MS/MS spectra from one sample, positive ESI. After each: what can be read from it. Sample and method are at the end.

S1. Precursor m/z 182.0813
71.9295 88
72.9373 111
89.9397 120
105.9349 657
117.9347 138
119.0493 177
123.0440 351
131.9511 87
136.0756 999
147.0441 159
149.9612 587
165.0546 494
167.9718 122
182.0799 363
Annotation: Tyrosine, NC(Cc1ccc(O)cc1)C(=O)O; C9H11NO3, [M+H]+. No standard was run. Class: Carboxylic acids and derivatives. Confidence 0.99. Observed at 165 s. Energy setting: 32.
Possible structures for C9H11NO3 [M+H]+ (probability): Tyrosine, NC(Cc1ccc(O)cc1)C(=O)O 0.99; other 0.01
Annotated peaks: 119.0493 C8H7O+ (loss of CH5NO2); 123.0440 C7H7O2+ (loss of C2H5NO); 136.0756 C8H10NO+ tyrosine immonium; 147.0441 C9H7O2+ (loss of H2O + NH3); 165.0546 C9H9O3+ (loss of NH3); 182.0799 precursor

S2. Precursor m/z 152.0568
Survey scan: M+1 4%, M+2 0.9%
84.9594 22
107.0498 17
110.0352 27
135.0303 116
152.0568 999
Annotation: Composition C5H6N5O+; not identified further. Confidence 1.00. Observed at 168 s. Energy setting: 32.
Annotated peaks: 110.0352 C4H4N3O+ (loss of CH2N2); 135.0303 C5H3N4O+ (loss of NH3); 152.0568 precursor

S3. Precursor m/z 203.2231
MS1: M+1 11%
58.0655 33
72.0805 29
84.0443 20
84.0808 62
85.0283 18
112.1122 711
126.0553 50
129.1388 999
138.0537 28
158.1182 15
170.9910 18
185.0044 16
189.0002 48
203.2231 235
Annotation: Spermine, C10H26N4, [M+H]+, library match (level 2). SMILES NCCCNCCCCNCCCN. Belongs to Organic nitrogen compounds / Organonitrogen compounds. Observed at 169 s. Energy setting: 32.
Annotated peaks: 58.0655 C3H8N+; 72.0805 C4H10N+; 84.0808 C5H10N+; 129.1388 C7H17N2+ (loss of C3H10N2); 203.2231 precursor

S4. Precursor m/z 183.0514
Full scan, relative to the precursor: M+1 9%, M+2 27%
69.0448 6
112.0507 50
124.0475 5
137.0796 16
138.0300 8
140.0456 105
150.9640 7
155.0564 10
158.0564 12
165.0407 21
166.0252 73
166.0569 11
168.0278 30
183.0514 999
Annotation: 7-Methyluric acid, C6H6N4O3, [M+H]+, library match (level 2). SMILES c1(=O)[nH]c(=O)c2c([nH]1)[nH]c(=O)n2C. Compound class: Imidazopyrimidines. Observed at 169 s. Energy setting: 32.
Annotated peaks: 69.0448 C3H5N2+; 112.0507 C4H6N3O+ (loss of C2HNO2); 138.0300 C5H4N3O2+ (loss of CH3NO); 140.0456 C5H6N3O2+ (loss of HNCO); 155.0564 C5H7N4O2+ (loss of CO); 165.0407 C6H5N4O2+ (loss of H2O); 166.0252 C6H4N3O3+ (loss of NH3); 168.0278 C5H4N4O3+•; 183.0514 precursor

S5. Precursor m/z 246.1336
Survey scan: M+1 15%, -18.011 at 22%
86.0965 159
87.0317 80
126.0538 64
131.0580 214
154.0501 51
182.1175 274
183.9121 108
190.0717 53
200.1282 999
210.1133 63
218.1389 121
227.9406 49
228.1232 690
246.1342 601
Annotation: Composition C11H20NO5+; not identified further. Class: Carboxylic acids and derivatives. Confidence 1.00. Observed at 169 s. Energy setting: 32.
Annotated peaks: 86.0965 C5H12N+; 182.1175 C10H16NO2+ (loss of CH2O2 + H2O); 190.0717 C7H12NO5+ (loss of C4H8); 200.1282 C10H18NO3+ (loss of CH2O2); 210.1133 C11H16NO3+ (loss of 2 H2O); 218.1389 C10H20NO4+ (loss of CO); 228.1232 C11H18NO4+ (loss of H2O); 246.1342 precursor

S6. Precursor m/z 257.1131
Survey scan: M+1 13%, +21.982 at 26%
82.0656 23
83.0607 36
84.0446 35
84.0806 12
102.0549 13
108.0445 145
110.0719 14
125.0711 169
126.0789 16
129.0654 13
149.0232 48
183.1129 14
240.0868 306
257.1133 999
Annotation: Composition C11H17N2O5+; not identified further. Confidence 1.00. Observed at 169 s. Energy setting: 32.
Annotated peaks: 82.0656 C5H8N+; 83.0607 C4H7N2+; 84.0446 C4H6NO+; 102.0549 C4H8NO2+; 108.0445 C6H6NO+; 125.0711 C6H9N2O+; 129.0654 C5H9N2O2+; 149.0232 C8H5O3+; 183.1129 C9H15N2O2+ (loss of C2H2O3); 240.0868 C11H14NO5+ (loss of NH3); 257.1133 precursor

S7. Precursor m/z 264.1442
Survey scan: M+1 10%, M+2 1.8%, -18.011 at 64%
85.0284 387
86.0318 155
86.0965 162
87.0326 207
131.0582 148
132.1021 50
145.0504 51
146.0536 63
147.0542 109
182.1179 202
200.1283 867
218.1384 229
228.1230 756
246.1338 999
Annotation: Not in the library, but it fragments like a known compound (CC(C)CC(NC(C=O)C(O)C(O)C(O)CO)C(=O)O) offset by -30.0106 = -CH2O. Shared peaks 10, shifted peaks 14. Ion C11H22NO6+, neutral C11H21NO6. Treat the relationship as a lead only. Observed at 170 s. Energy setting: 32.
Annotated peaks: 85.0284 C4H5O2+; 86.0965 C5H12N+; 132.1021 C6H14NO2+; 182.1179 C10H16NO2+ (loss of CH6O4); 200.1283 C10H18NO3+ (loss of CH2O2 + H2O); 218.1384 C10H20NO4+ (loss of CH2O2); 228.1230 C11H18NO4+ (loss of 2 H2O); 246.1338 C11H20NO5+ (loss of H2O)

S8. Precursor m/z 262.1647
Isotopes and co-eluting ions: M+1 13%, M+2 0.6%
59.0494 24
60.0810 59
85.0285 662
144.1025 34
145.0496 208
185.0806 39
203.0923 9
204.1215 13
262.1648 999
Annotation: acylcarnitine; CAR 5:0;O; C12H23NO5; [M+H]+. The places of the oxygens and of any double bond are not determined. Observed at 170 s. Energy setting: 32.
Annotated peaks: 60.0810 C3H10N+; 85.0285 C4H5O2+; 144.1025 C7H14NO2+; 145.0496 C6H9O4+; 185.0806 C9H13O4+ (loss of C3H11NO); 262.1648 precursor

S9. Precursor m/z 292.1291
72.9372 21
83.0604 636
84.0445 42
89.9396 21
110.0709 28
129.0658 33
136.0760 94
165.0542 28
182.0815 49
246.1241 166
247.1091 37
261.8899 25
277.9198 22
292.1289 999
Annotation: Composition C14H18N3O4+; not identified further. Class: Carboxylic acids and derivatives. Confidence 1.00. Observed at 172 s. Energy setting: 32.
Annotated peaks: 83.0604 C4H7N2+; 84.0445 C4H6NO+; 110.0709 C5H8N3+; 129.0658 C5H9N2O2+; 136.0760 C8H10NO+; 165.0542 C9H9O3+; 182.0815 C9H12NO3+; 246.1241 C13H16N3O2+ (loss of CH2O2); 292.1289 precursor

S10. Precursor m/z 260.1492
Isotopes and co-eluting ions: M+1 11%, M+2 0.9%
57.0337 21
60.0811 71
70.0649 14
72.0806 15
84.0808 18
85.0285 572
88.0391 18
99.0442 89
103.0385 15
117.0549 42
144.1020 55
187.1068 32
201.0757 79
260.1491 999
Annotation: Level 3: CAR 5:1;O | C12H21NO5 | [M+H]+. The places of the oxygens and of any double bond are not determined. Observed at 173 s. Energy setting: 32.
Annotated peaks: 60.0811 C3H10N+; 85.0285 C4H5O2+; 99.0442 C5H7O2+; 117.0549 C5H9O3+; 144.1020 C7H14NO2+; 201.0757 C9H13O5+ (loss of C3H9N); 260.1491 precursor

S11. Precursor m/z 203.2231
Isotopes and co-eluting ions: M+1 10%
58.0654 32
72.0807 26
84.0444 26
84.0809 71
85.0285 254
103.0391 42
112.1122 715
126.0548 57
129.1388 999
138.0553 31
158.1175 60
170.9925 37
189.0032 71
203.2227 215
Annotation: Level 2: Spermine | C10H26N4 | [M+H]+ | NCCCNCCCCNCCCN No standard was run, so an isomer is possible. Belongs to Organic nitrogen compounds > Organonitrogen compounds. Observed at 173 s. Energy setting: 32.
Annotated peaks: 58.0654 C3H8N+; 72.0807 C4H10N+; 84.0809 C5H10N+; 129.1388 C7H17N2+ (loss of C3H10N2); 203.2227 precursor

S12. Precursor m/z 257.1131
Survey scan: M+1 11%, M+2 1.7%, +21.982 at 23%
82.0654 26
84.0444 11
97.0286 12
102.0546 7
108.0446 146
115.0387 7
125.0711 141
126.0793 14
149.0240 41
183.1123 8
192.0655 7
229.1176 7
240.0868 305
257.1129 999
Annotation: Composition C11H17N2O5+; not identified further. Confidence 1.00. Observed at 173 s. Energy setting: 32.
Annotated peaks: 82.0654 C5H8N+; 108.0446 C6H6NO+; 125.0711 C6H9N2O+; 149.0240 C8H5O3+; 240.0868 C11H14NO5+ (loss of NH3); 257.1129 precursor

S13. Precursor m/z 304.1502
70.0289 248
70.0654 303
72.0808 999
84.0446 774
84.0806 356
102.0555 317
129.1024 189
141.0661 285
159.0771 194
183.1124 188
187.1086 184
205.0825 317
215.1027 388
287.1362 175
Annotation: C12H22N3O6+; most likely C12H21N3O6 as [M+H]+. No structure assigned. Confidence 1.00. Observed at 174 s. Energy setting: 32.
Annotated peaks: 70.0289 C3H4NO+; 70.0654 C4H8N+; 72.0808 C4H10N+; 84.0446 C4H6NO+; 84.0806 C5H10N+; 102.0555 C4H8NO2+; 129.1024 C6H13N2O+; 141.0661 C6H9N2O2+; 159.0771 C6H11N2O3+; 183.1124 C9H15N2O2+; 187.1086 C8H15N2O3+; 205.0825 C7H13N2O5+ (loss of C5H9NO); 215.1027 C9H15N2O4+ (loss of C3H7NO2)

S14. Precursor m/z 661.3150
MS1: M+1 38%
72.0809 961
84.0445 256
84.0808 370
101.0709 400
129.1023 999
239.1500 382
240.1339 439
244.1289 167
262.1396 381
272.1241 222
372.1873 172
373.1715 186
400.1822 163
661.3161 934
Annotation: C26H45N8O12+; most likely C26H44N8O12 as [M+H]+. No structure assigned. Class: Carboxylic acids and derivatives. Confidence 0.98. Observed at 174 s. Energy setting: 32.
Possible structures for C26H44N8O12 [M+H]+ (probability): CC(C)C(NC(=O)CNC(=O)C(N)CC(=O)O)C(=O)NC(CCC(N)=O)C(=O)NC(CCCCN)C(=O)NC(CC(=O)O)C(=O)O (in silico) 0.11; other 0.89
Annotated peaks: 72.0809 C4H10N+; 84.0445 C4H6NO+; 84.0808 C5H10N+; 101.0709 C4H9N2O+; 129.1023 C6H13N2O+; 240.1339 C11H18N3O3+; 244.1289 C10H18N3O4+; 262.1396 C10H20N3O5+; 272.1241 C11H18N3O5+; 661.3161 precursor

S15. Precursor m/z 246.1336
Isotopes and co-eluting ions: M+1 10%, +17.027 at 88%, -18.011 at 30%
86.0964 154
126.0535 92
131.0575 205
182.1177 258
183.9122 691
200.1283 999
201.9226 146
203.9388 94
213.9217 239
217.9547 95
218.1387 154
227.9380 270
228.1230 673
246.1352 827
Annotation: Composition C11H20NO5+; not identified further. Class: Carboxylic acids and derivatives. Confidence 0.91. Observed at 175 s. Energy setting: 32.
Annotated peaks: 86.0964 C5H12N+; 182.1177 C10H16NO2+ (loss of CH2O2 + H2O); 200.1283 C10H18NO3+ (loss of CH2O2); 218.1387 C10H20NO4+ (loss of CO); 228.1230 C11H18NO4+ (loss of H2O); 246.1352 precursor

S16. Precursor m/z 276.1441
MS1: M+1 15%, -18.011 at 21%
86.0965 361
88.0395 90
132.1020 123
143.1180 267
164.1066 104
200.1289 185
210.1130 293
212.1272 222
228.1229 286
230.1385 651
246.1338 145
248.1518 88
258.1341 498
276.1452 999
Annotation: Composition C12H22NO6+; not identified further. Class: Carboxylic acids and derivatives. Confidence 1.00. Observed at 176 s. Energy setting: 32.
Annotated peaks: 86.0965 C5H12N+; 88.0395 C3H6NO2+; 132.1020 C6H14NO2+; 164.1066 C10H14NO+; 200.1289 C10H18NO3+ (loss of C2H4O3); 210.1130 C11H16NO3+ (loss of CH6O3); 228.1229 C11H18NO4+ (loss of CH4O2); 230.1385 C11H20NO4+ (loss of CH2O2); 246.1338 C11H20NO5+ (loss of CH2O); 258.1341 C12H20NO5+ (loss of H2O); 276.1452 precursor

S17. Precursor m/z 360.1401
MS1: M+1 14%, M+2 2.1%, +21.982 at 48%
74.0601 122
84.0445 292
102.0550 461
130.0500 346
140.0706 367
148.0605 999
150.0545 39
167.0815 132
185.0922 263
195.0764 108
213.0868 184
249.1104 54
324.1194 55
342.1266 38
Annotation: C14H22N3O8+; most likely C14H21N3O8 as [M+H]+. No structure assigned. Confidence 0.97. Observed at 176 s. Energy setting: 32.
Possible structures (probability): CC(O)C(NC(=O)C1CCC(=O)N1)C(=O)NC(CCC(=O)O)C(=O)O as [M+H]+ (in silico) 0.16; Glu-Thr-Glu, CC(O)C(NC(=O)C(N)CCC(=O)O)C(=O)NC(CCC(=O)O)C(=O)O as [M+H-H2O]+ 0.06; other 0.78
Annotated peaks: 74.0601 C3H8NO+; 84.0445 C4H6NO+; 102.0550 C4H8NO2+; 130.0500 C5H8NO3+; 140.0706 C7H10NO2+; 148.0605 C5H10NO4+; 167.0815 C8H11N2O2+; 185.0922 C8H13N2O3+; 195.0764 C9H11N2O3+; 213.0868 C9H13N2O4+; 324.1194 C14H18N3O6+ (loss of 2 H2O)

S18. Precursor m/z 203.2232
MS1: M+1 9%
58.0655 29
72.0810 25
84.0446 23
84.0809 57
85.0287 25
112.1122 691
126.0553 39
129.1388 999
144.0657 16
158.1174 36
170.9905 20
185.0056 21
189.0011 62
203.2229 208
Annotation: Putatively Spermine (C10H26N4, [M+H]+): NCCCNCCCCNCCCN. (Organic nitrogen compounds / Organonitrogen compounds). Observed at 177 s. Energy setting: 32.
Annotated peaks: 58.0655 C3H8N+; 72.0810 C4H10N+; 84.0809 C5H10N+; 129.1388 C7H17N2+ (loss of C3H10N2); 203.2229 precursor

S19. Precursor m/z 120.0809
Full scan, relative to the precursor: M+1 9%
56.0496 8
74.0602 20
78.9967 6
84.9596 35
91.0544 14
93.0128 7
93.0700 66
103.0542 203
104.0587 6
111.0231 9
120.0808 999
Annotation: Composition C8H10N+; not identified further. Confidence 1.00. Observed at 177 s. Energy setting: 32.
Annotated peaks: 91.0544 C7H7+ (loss of CH3N); 93.0700 C7H9+ (loss of HCN); 103.0542 C8H7+ (loss of NH3); 120.0808 precursor

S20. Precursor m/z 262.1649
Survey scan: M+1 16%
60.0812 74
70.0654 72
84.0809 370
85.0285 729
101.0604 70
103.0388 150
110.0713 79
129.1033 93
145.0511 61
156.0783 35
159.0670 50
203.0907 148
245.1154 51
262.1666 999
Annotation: Lipid: CAR 5:0;O (C12H23NO5, [M+H]+). The places of the oxygens and of any double bond are not determined. Observed at 178 s. Energy setting: 32.
Annotated peaks: 60.0812 C3H10N+; 70.0654 C4H8N+; 84.0809 C5H10N+; 85.0285 C4H5O2+; 101.0604 C5H9O2+; 103.0388 C4H7O3+; 203.0907 C9H15O5+ (loss of C3H9N); 262.1666 precursor

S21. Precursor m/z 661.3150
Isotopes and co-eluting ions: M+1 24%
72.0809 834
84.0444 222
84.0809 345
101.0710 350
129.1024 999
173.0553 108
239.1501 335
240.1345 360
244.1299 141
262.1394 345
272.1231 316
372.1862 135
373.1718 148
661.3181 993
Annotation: C26H45N8O12+; most likely C26H44N8O12 as [M+H]+. No structure assigned. Class: Carboxylic acids and derivatives. Confidence 0.98. Observed at 180 s. Energy setting: 32.
Possible structures for C26H44N8O12 [M+H]+ (probability): CC(C)C(NC(=O)CNC(=O)C(N)CC(=O)O)C(=O)NC(CCC(N)=O)C(=O)NC(CCCCN)C(=O)NC(CC(=O)O)C(=O)O (in silico) 0.11; other 0.89
Annotated peaks: 72.0809 C4H10N+; 84.0444 C4H6NO+; 84.0809 C5H10N+; 101.0710 C4H9N2O+; 129.1024 C6H13N2O+; 173.0553 C6H9N2O4+; 240.1345 C11H18N3O3+; 262.1394 C10H20N3O5+; 272.1231 C9H16N6O4+•; 372.1862 C14H30NO10+; 661.3181 precursor

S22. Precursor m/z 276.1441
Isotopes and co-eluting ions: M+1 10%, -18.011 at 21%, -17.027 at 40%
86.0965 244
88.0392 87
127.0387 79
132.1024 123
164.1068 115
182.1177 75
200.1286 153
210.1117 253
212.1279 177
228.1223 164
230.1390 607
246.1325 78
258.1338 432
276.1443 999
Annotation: Composition C12H22NO6+; not identified further. Class: Carboxylic acids and derivatives. Confidence 1.00. Observed at 181 s. Energy setting: 32.
Annotated peaks: 86.0965 C5H12N+; 88.0392 C3H6NO2+; 127.0387 C6H7O3+; 132.1024 C6H14NO2+; 164.1068 C10H14NO+; 182.1177 C10H16NO2+ (loss of C2H6O4); 200.1286 C10H18NO3+ (loss of C2H4O3); 210.1117 C11H16NO3+ (loss of CH6O3); 212.1279 C11H18NO3+ (loss of CH2O2 + H2O); 228.1223 C11H18NO4+ (loss of CH4O2); 230.1390 C11H20NO4+ (loss of CH2O2); 258.1338 C12H20NO5+ (loss of H2O); 276.1443 precursor

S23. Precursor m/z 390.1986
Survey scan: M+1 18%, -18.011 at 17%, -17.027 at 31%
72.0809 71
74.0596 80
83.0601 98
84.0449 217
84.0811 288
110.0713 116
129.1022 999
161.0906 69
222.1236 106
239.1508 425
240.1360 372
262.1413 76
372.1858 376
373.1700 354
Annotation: C15H28N5O7+; most likely C15H27N5O7 as [M+H]+. No structure assigned. Class: Polypeptides. Confidence 0.98. Observed at 181 s. Energy setting: 32.
Possible structures for C15H27N5O7 [M+H]+ (probability): Gln-Lys-Asp, NCCCCC(NC(=O)C(N)CCC(N)=O)C(=O)NC(CC(=O)O)C(=O)O 0.48; other 0.52
Annotated peaks: 72.0809 C4H10N+; 74.0596 C3H8NO+; 83.0601 C4H7N2+; 84.0449 C4H6NO+; 84.0811 C5H10N+; 110.0713 C5H8N3+; 129.1022 C6H13N2O+; 222.1236 C11H16N3O2+; 239.1508 C11H19N4O2+

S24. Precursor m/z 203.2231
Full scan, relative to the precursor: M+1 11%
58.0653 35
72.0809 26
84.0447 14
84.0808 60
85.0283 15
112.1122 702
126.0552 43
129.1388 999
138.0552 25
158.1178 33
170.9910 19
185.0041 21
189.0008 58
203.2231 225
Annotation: Level 2: Spermine | C10H26N4 | [M+H]+ | NCCCNCCCCNCCCN. (Organic nitrogen compounds / Organonitrogen compounds). Observed at 182 s. Energy setting: 32.
Annotated peaks: 58.0653 C3H8N+; 72.0809 C4H10N+; 84.0808 C5H10N+; 129.1388 C7H17N2+ (loss of C3H10N2); 203.2231 precursor

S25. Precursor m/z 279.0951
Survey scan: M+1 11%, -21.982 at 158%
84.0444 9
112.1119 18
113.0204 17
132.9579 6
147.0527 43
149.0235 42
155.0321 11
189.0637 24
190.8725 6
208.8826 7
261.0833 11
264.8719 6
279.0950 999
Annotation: C11H16N2NaO5+; most likely C11H16N2O5 as [M+Na]+. No structure assigned. Confidence 0.96. Observed at 182 s. Energy setting: 32.
Possible structures for C11H16N2O5 [M+Na]+ (probability): 1-(beta-Ribofuranosyl)-1,4-dihydronicotinamide, NC(=O)C1=CN(C2OC(CO)C(O)C2O)C=CC1 0.34; O=C(NC1OC(CO)C(O)C1O)C1C=NC=CC1 0.16; NC(=O)C1(C2OC(CO)C(O)C2O)C=CC=CN1 0.12; other 0.38
Annotated peaks: 84.0444 C4H6NO+; 112.1119 C7H14N+; 113.0204 C3H6NaO3+; 147.0527 C6H8N2NaO+; 149.0235 C8H5O3+; 155.0321 C5H8NaO4+; 189.0637 C8H10N2NaO2+ (loss of C3H6O3); 279.0950 precursor

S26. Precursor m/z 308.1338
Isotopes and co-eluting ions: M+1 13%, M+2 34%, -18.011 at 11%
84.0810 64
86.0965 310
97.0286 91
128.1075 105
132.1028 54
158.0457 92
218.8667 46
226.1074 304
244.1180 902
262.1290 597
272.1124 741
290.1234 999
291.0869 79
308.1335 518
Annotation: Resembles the [M+H]+ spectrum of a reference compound (CC(C)(C)C(N)C(=O)OCC(=O)C(O)C(O)C(O)CO, m/z 294.1547); the precursor differs by +O -H2. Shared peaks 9, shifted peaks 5. So [M+H]+ of C12H21NO8. The scaffold is a hypothesis. Observed at 182 s. Energy setting: 32.
Annotated peaks: 84.0810 C5H10N+; 86.0965 C5H12N+; 97.0286 C5H5O2+; 128.1075 C7H14NO+; 132.1028 C6H14NO2+; 226.1074 C11H16NO4+ (loss of CH6O4); 244.1180 C11H18NO5+ (loss of CH2O2 + H2O); 262.1290 C11H20NO6+ (loss of CH2O2); 272.1124 C12H18NO6+ (loss of 2 H2O); 290.1234 C12H20NO7+ (loss of H2O); 308.1335 precursor

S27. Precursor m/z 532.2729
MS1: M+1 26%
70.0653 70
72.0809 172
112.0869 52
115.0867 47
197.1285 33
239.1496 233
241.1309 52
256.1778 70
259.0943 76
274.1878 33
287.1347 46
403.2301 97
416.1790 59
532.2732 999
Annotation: C21H38N7O9+; most likely C21H37N7O9 as [M+H]+. No structure assigned. Class: Polypeptides. Confidence 0.98. Observed at 186 s. Energy setting: 32.
Possible structures for C21H37N7O9 [M+H]+ (probability): CC(C)C(N)C(=O)NC(CCCNC(=N)N)C(=O)NC(CCC(=O)O)C(=O)NC(CCC(=O)O)C(=O)O (in silico) 0.13; other 0.87
Annotated peaks: 70.0653 C4H8N+; 72.0809 C4H10N+; 112.0869 C5H10N3+; 115.0867 C5H11N2O+; 197.1285 C10H17N2O2+; 241.1309 C12H19NO4+•; 256.1778 C11H22N5O2+; 259.0943 C11H11N6O2+; 274.1878 C11H24N5O3+; 403.2301 C16H31N6O6+; 532.2732 precursor

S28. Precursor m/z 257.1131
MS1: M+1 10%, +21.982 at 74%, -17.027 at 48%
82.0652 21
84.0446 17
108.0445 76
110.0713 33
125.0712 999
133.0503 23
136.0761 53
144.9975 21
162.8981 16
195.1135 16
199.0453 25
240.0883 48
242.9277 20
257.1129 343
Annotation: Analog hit: 5-Methyluridine | Cc1cn(C2OC(CO)C(O)C2O)c(=O)[nH]c1=O | [M+H]+ | delta -1.9793 | +CH2 -O. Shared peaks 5, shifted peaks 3. So [M+H]+ of C11H16N2O5. The link is tentative. Observed at 186 s. Energy setting: 32.
Annotated peaks: 82.0652 C5H8N+; 84.0446 C4H6NO+; 108.0445 C6H6NO+; 125.0712 C6H9N2O+; 133.0503 C5H9O4+; 257.1129 precursor

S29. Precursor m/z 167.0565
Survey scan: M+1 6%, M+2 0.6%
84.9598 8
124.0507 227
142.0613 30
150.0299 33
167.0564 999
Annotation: C6H7N4O2+; most likely C6H6N4O2 as [M+H]+. No structure assigned. Class: Imidazopyrimidines. Confidence 0.95. Observed at 186 s. Energy setting: 32.
Possible structures for C6H6N4O2 [M+H]+ (probability): 7-methylxanthine, Cn1cnc2nc(O)nc(O)c21 0.25; 8-Methylxanthine, Cc1nc2[nH]c(=O)[nH]c(=O)c2[nH]1 0.09; 9-Methylxanthine, Cn1cnc2c(=O)[nH]c(=O)[nH]c21 0.05; 5-amino-3-methylimidazo[4,5-d][1,3]oxazin-7-one, Cn1cnc2c(=O)oc(N)nc21 0.03; other 0.58
Annotated peaks: 124.0507 C5H6N3O+ (loss of HNCO); 150.0299 C6H4N3O2+ (loss of NH3); 167.0564 precursor

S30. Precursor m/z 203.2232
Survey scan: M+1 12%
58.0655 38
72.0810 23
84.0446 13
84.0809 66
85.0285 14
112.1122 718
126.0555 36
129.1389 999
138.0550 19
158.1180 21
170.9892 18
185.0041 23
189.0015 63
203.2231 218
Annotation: Spermine, C10H26N4, [M+H]+, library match (level 2). SMILES NCCCNCCCCNCCCN Stereochemistry is not determined. Belongs to Organonitrogen compounds. Observed at 186 s. Energy setting: 32.
Annotated peaks: 58.0655 C3H8N+; 72.0810 C4H10N+; 84.0809 C5H10N+; 129.1389 C7H17N2+ (loss of C3H10N2); 203.2231 precursor

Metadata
Organism: Homo sapiens
Mass spectrometer: Thermo Q Exactive HF-X Orbitrap
Preparation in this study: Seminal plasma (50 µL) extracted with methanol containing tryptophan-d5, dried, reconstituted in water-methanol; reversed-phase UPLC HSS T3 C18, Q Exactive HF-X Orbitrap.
Birth outcome: Not-live birth
Clinical group: normal semen quality
Material: seminal plasma
Sample: seminal quality: NSQ; chromatography: Reversed phase; Acquity UPLC HSS T3 C18 (100 x 2.1mm, 1.8um)
Title: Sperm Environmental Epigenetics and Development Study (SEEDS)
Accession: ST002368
